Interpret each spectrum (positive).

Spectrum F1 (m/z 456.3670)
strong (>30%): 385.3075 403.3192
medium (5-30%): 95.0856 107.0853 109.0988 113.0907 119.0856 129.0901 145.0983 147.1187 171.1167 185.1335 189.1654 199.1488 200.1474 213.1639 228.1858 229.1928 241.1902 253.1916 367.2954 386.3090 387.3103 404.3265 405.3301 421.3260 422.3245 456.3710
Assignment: Ion C26H50NO5+, likely [M+NH4]+ of C26H46O5; structure open. tR 388 s.
Peak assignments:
- 456.3710: precursor
- 422.3245: C25H44NO4+
- 403.3192: C26H43O3+
- 385.3075: C26H41O2+
- 367.2954: C26H39O+
- 229.1928: C17H25+
- 213.1639: C16H21+
- 199.1488: C15H19+
- 185.1335: C14H17+
- 171.1167: C13H15+
- 129.0901: C7H13O2+
- 119.0856: C9H11+
- 107.0853: C8H11+
- 95.0856: C7H11+
Candidates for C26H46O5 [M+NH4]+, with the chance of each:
- CC(O)C(O)CCC(C)C1CCC2C3C(O)CC4CC(O)CCC4(C)C3CC(O)C12C: 19%
- CC(CCC(O)CCO)C1CCC2C3C(O)CC4CC(O)CCC4(C)C3CC(O)C12C: 10%
- CC(CCCC(O)CO)C1CCC2C3C(O)CC4CC(O)CCC4(C)C3CC(O)C12C (in silico): 8%
- none of these: 63%

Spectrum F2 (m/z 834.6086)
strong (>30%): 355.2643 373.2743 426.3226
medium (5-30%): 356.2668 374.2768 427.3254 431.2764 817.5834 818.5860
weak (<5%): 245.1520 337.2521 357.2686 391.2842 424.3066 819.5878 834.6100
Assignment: The ion is C48H84NO10+. Class: Steroids and steroid derivatives. tR 396 s.
Peak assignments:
- 834.6100: precursor
- 817.5834: C48H81O10+
- 431.2764: C26H39O5+
- 426.3226: C24H44NO5+
- 373.2743: C24H37O3+
- 355.2643: C24H35O2+
- 337.2521: C24H33O+

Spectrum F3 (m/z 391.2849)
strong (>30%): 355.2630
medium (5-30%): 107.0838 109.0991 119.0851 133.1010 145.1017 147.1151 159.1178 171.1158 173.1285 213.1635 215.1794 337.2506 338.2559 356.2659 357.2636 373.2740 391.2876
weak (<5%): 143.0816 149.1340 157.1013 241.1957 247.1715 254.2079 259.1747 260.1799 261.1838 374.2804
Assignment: The ion is C24H39O4+. Class: Steroids and steroid derivatives. tR 398 s.
Peak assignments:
- 391.2876: precursor
- 373.2740: C24H37O3+
- 355.2630: C24H35O2+
- 337.2506: C24H33O+
- 241.1957: C18H25+
- 215.1794: C16H23+
- 213.1635: C16H21+
- 171.1158: C13H15+
- 159.1178: C12H15+
- 157.1013: C12H13+
- 147.1151: C11H15+
- 145.1017: C11H13+
- 133.1010: C10H13+
- 119.0851: C9H11+
- 107.0838: C8H11+

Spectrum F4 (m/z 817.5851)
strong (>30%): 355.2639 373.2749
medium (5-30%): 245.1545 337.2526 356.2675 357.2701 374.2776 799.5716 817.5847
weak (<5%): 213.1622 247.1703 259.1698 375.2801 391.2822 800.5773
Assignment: The ion is C48H81O10+. Class: Steroids and steroid derivatives. tR 399 s.
Peak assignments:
- 817.5847: precursor
- 799.5716: C48H79O9+
- 391.2822: C24H39O4+
- 373.2749: C24H37O3+
- 355.2639: C24H35O2+
- 337.2526: C24H33O+
- 245.1545: C16H21O2+

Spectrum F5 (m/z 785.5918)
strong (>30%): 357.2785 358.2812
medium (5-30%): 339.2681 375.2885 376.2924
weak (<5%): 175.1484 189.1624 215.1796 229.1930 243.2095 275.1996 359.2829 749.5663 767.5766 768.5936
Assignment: The ion is C48H81O8+. tR 408 s.
Peak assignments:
- 749.5663: C48H77O6+
- 375.2885: C24H39O3+
- 357.2785: C24H37O2+
- 339.2681: C24H35O+

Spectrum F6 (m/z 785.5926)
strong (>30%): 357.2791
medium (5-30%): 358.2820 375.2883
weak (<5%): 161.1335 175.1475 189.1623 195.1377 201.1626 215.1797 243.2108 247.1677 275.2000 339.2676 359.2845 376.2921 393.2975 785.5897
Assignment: The ion is C48H81O8+. Class: Steroids and steroid derivatives. tR 447 s.
Peak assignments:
- 785.5897: precursor
- 375.2883: C24H39O3+
- 357.2791: C24H37O2+

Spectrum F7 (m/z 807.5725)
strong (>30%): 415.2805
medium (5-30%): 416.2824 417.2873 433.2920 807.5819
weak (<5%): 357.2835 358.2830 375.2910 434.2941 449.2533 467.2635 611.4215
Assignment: The ion is C48H80NaO8+. Class: Steroids and steroid derivatives. tR 447 s.

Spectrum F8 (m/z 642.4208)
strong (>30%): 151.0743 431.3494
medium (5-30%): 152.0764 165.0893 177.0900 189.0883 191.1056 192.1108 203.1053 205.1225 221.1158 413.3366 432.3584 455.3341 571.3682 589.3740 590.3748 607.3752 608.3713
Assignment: Ion C34H60NO10+, likely [M+NH4]+ of C34H56O10; structure open. tR 462 s.
Peak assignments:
- 589.3740: C34H53O8+
- 455.3341: C26H47O6+
- 431.3494: C28H47O3+
- 221.1158: C13H17O3+
- 205.1225: C13H17O2+
- 203.1053: C13H15O2+
- 191.1056: C12H15O2+
- 177.0900: C11H13O2+
- 165.0893: C10H13O2+
- 151.0743: C9H11O2+

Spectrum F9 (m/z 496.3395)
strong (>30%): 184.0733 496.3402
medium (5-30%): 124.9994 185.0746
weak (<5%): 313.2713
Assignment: The ion is C24H51NO7P+. Class: Glycerophospholipids. tR 475 s.
Peak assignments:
- 496.3402: precursor
- 184.0733: C5H15NO4P+
- 124.9994: C2H6O4P+

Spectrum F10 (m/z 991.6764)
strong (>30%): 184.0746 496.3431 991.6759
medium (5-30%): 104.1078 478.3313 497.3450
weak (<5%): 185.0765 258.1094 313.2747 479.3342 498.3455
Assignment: The ion is C48H101N2O14P2+. tR 483 s.
Peak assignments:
- 991.6759: precursor
- 184.0746: C12H10NO+
- 104.1078: C5H14NO+

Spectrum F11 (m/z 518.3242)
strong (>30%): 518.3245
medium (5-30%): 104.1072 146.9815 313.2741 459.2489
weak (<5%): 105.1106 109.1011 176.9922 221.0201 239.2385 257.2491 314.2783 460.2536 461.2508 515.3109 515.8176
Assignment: The ion is C24H50NNaO7P+. tR 485 s.
Peak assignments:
- 518.3245: precursor
- 459.2489: C21H41NaO7P+
- 313.2741: C19H37O3+
- 146.9815: C2H5NaO4P+
- 104.1072: C5H14NO+

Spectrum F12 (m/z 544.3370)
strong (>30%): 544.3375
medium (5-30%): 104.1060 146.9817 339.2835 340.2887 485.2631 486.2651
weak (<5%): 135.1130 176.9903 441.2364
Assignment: Ion C26H52NNaO7P+, likely [M+Na]+ of C26H52NO7P; structure open. Class: Glycerophospholipids. tR 495 s.
Peak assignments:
- 544.3375: precursor
- 485.2631: C23H43NaO7P+
- 441.2364: C21H39NaO6P+
- 339.2835: C19H40NaO3+
- 146.9817: C2H5NaO4P+
- 104.1060: C5H14NO+

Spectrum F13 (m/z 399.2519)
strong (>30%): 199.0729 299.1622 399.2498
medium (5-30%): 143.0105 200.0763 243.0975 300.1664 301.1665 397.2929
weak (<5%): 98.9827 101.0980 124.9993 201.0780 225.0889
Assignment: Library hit: Tri(butoxyethyl)phosphate; C18H39O7P; [M+H]+; CCCCOCCOP(=O)(OCCOCCCC)OCCOCCCC. The isomer CCCCOC(C)OP(=O)(OC(C)OCCCC)OC(C)OCCCC fits about as well. tR 510 s.
Peak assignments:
- 399.2498: precursor
- 299.1622: C12H28O6P+
- 243.0975: C8H20O6P+
- 225.0889: C8H18O5P+
- 199.0729: C6H16O5P+
- 143.0105: C2H8O5P+
- 124.9993: C2H6O4P+
- 98.9827: H4O4P+

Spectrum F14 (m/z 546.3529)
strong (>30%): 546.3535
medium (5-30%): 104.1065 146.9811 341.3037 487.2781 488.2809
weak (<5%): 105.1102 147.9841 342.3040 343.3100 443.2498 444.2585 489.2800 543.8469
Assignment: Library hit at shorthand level: LPC 18:0 | C26H54NO7P | [M+Na]+. Class: lysophosphatidylcholine. tR 527 s.
Peak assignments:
- 546.3535: precursor
- 487.2781: C23H45NaO7P+
- 443.2498: C21H41NaO6P+
- 341.3037: C21H41O3+
- 146.9811: C2H5NaO4P+
- 104.1065: C5H14NO+

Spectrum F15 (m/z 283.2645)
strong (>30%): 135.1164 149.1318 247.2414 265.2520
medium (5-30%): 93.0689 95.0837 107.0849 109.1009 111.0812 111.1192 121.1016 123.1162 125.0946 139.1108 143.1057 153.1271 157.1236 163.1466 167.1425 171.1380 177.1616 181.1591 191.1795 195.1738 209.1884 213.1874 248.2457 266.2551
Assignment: The ion is C18H35O2+. tR 541 s.
Peak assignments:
- 265.2520: C18H33O+
- 247.2414: C18H31+
- 209.1884: C14H25O+
- 195.1738: C13H23O+
- 181.1591: C12H21O+
- 171.1380: C10H19O2+
- 167.1425: C11H19O+
- 153.1271: C10H17O+
- 149.1318: C11H17+
- 143.1057: C8H15O2+
- 139.1108: C9H15O+
- 135.1164: C10H15+
- 125.0946: C8H13O+
- 123.1162: C9H15+
- 121.1016: C9H13+
- 111.0812: C7H11O+
- 109.1009: C8H13+
- 107.0849: C8H11+
- 93.0689: C7H9+

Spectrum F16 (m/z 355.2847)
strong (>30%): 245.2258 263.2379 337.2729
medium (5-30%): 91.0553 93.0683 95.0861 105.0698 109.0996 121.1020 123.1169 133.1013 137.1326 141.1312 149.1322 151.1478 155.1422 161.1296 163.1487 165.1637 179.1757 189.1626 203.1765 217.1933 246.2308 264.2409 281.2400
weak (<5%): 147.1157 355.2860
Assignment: Ion C21H39O4+, likely [M+H]+ of C21H38O4; structure open. Class: Fatty Acyls. tR 574 s.
Peak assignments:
- 355.2860: precursor
- 337.2729: C21H37O3+
- 263.2379: C18H31O+
- 245.2258: C18H29+
- 189.1626: C14H21+
- 165.1637: C12H21+
- 163.1487: C12H19+
- 155.1422: C10H19O+
- 151.1478: C11H19+
- 149.1322: C11H17+
- 147.1157: C11H15+
- 137.1326: C10H17+
- 133.1013: C10H13+
- 123.1169: C9H15+
- 121.1020: C9H13+
- 109.0996: C8H13+
- 105.0698: C8H9+
- 95.0861: C7H11+
- 93.0683: C7H9+
- 91.0553: C7H7+

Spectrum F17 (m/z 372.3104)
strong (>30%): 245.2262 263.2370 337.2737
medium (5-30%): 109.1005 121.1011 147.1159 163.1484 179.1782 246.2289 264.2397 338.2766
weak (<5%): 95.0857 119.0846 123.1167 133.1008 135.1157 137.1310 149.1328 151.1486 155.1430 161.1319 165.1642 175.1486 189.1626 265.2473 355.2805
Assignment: The ion is C21H42NO4+. tR 575 s.
Peak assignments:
- 355.2805: C21H39O4+
- 337.2737: C21H37O3+
- 263.2370: C18H31O+
- 245.2262: C18H29+
- 179.1782: C13H23+
- 175.1486: C13H19+
- 165.1642: C12H21+
- 163.1484: C12H19+
- 161.1319: C12H17+
- 151.1486: C11H19+
- 147.1159: C11H15+
- 121.1011: C9H13+
- 109.1005: C8H13+

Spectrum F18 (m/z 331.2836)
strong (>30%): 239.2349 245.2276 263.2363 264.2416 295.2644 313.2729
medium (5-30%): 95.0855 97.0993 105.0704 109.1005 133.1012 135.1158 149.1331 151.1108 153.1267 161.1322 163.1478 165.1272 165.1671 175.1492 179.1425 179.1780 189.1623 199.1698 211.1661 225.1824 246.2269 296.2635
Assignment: Ion C19H39O4+, likely [M+H]+ of C19H38O4; structure open. tR 589 s.
Peak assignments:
- 313.2729: C19H37O3+
- 295.2644: C19H35O2+
- 263.2363: C18H31O+
- 245.2276: C18H29+
- 239.2349: C16H31O+
- 199.1698: C12H23O2+
- 179.1780: C13H23+
- 179.1425: C12H19O+
- 175.1492: C13H19+
- 165.1272: C11H17O+
- 163.1478: C12H19+
- 161.1322: C12H17+
- 153.1267: C10H17O+
- 151.1108: C10H15O+
- 149.1331: C11H17+
- 135.1158: C10H15+
- 133.1012: C10H13+
- 109.1005: C8H13+
- 105.0704: C8H9+
- 95.0855: C7H11+
Candidates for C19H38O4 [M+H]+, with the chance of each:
- methyl (3S,5R)-3,5-dihydroxyoctadecanoate, CCCCCCCCCCCCCC(O)CC(O)CC(=O)OC: 7%
- methyl 3,9-dihydroxyoctadecanoate, CCCCCCCCCC(O)CCCCCC(O)CC(=O)OC: 4%
- none of these: 89%

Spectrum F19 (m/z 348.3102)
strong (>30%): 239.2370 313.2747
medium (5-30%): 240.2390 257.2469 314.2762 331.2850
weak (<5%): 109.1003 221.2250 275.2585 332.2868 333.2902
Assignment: Lipid MG 16:0 (C19H38O4, [M+NH4]+), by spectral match. The spectrum gives chain length, not branching or attachment site. tR 601 s.
Peak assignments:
- 331.2850: C19H39O4+
- 313.2747: C19H37O3+
- 275.2585: C16H35O3+
- 257.2469: C16H33O2+
- 239.2370: C16H31O+
- 221.2250: C16H29+
- 109.1003: C8H13+

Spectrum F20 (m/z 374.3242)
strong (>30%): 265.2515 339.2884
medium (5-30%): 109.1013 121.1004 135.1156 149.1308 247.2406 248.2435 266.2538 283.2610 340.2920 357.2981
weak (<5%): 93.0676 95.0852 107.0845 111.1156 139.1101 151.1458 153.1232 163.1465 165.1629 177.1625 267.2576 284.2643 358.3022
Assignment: Lipid MG 18:1 (C21H40O4, [M+NH4]+); chains and positions are not fixed. tR 612 s.
Peak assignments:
- 357.2981: C21H41O4+
- 339.2884: C21H39O3+
- 283.2610: C18H35O2+
- 265.2515: C18H33O+
- 247.2406: C18H31+
- 149.1308: C11H17+
- 135.1156: C10H15+
- 121.1004: C9H13+
- 109.1013: C8H13+
- 95.0852: C7H11+

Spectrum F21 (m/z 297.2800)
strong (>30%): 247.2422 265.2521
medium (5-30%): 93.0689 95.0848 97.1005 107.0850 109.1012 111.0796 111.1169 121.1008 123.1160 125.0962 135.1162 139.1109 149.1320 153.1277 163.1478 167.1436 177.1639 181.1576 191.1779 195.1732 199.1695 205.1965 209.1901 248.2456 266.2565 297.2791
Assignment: The ion is C19H37O2+. Class: Fatty Acyls. tR 617 s.
Peak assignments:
- 297.2791: precursor
- 265.2521: C18H33O+
- 247.2422: C18H31+
- 209.1901: C14H25O+
- 199.1695: C12H23O2+
- 195.1732: C13H23O+
- 181.1576: C12H21O+
- 167.1436: C11H19O+
- 163.1478: C12H19+
- 153.1277: C10H17O+
- 149.1320: C11H17+
- 139.1109: C9H15O+
- 135.1162: C10H15+
- 125.0962: C8H13O+
- 123.1160: C9H15+
- 121.1008: C9H13+
- 111.1169: C8H15+
- 111.0796: C7H11O+
- 109.1012: C8H13+
- 107.0850: C8H11+
- 97.1005: C7H13+
- 95.0848: C7H11+
- 93.0689: C7H9+

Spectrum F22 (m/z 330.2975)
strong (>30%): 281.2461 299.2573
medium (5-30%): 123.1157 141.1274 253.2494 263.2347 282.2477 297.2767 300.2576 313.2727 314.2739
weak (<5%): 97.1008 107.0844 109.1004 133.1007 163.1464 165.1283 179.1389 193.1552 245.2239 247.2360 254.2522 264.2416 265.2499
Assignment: Ion C19H40NO3+, likely [M+NH4]+ of C19H36O3; structure open. Class: Fatty Acyls. tR 631 s.
Peak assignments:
- 313.2727: C19H37O3+
- 299.2573: C18H35O3+
- 281.2461: C18H33O2+
- 265.2499: C18H33O+
- 263.2347: C18H31O+
- 141.1274: C9H17O+
- 123.1157: C9H15+
Candidates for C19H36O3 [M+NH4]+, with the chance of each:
- Methyl 10-oxooctadecanoate, CCCCCCCCC(=O)CCCCCCCCC(=O)OC: 26%
- Methyl 12-oxooctadecanoate, CCCCCCC(=O)CCCCCCCCCCC(=O)OC: 5%
- Methyl 9-oxooctadecanoate, CCCCCCCCCC(=O)CCCCCCCC(=O)OC: 3%
- none of these: 66%

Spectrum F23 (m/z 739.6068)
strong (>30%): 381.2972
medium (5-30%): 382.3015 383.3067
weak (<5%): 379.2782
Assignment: The ion is C42H84NaO8+. tR 646 s.

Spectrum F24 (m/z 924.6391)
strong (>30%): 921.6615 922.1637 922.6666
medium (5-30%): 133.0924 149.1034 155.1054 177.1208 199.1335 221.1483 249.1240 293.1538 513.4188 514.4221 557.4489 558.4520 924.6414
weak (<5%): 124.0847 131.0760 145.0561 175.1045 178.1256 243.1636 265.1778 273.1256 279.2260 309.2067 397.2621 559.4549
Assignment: Unknown. tR 749 s.

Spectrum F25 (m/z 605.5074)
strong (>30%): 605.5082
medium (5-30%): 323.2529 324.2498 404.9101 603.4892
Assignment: Ion C36H70NaO5+, likely [M+Na]+ of C36H70O5; structure open. Class: Fatty Acyls. This ion alone may not settle the call. tR 823 s.
Peak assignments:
- 605.5082: precursor
- 323.2529: C18H36NaO3+

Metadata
Sample origin: Homo sapiens
Instrument: maXis
Study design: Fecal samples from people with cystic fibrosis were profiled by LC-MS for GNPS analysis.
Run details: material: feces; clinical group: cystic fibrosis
Study: CF Fecal study
Keywords: cystic fibrosis, fecal
